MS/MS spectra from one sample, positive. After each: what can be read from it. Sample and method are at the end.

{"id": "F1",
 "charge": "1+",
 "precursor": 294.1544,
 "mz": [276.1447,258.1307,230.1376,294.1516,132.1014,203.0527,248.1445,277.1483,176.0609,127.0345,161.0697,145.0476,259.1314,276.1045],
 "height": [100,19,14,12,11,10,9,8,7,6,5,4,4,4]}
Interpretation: Ion C12H24NO7+, likely [M+H]+ of C12H23NO7; structure open. Retention time: 0.4 min.
Fragment ions: 132.1014 C6H14NO2+; 230.1376 C11H20NO4+ (loss of CH2O2 + H2O); 276.1447 C12H22NO6+ (loss of H2O); 294.1516 precursor

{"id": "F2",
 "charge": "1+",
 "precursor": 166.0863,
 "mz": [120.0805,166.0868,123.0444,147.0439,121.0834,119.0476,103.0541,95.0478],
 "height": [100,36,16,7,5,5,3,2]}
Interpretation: The ion is C9H12NO2+. Class: Carboxylic acids and derivatives. Retention time: 0.6 min.
Fragment ions: 120.0805 C8H10N+ (loss of CH2O2); 123.0444 C7H7O2+ (loss of C2H5N); 166.0868 precursor

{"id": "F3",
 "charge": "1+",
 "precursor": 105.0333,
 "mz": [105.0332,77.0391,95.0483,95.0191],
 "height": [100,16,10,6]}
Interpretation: The ion is C7H5O+. May be an in-source fragment. Retention time: 1.8 min.
Fragment ions: 77.0391 C6H5+ (loss of CO); 105.0332 precursor

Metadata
Species: Homo sapiens
Acquired on: maXis 4G
Preparation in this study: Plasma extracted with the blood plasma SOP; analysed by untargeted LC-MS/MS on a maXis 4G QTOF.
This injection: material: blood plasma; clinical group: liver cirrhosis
Study: Nobel twin study blood plasma
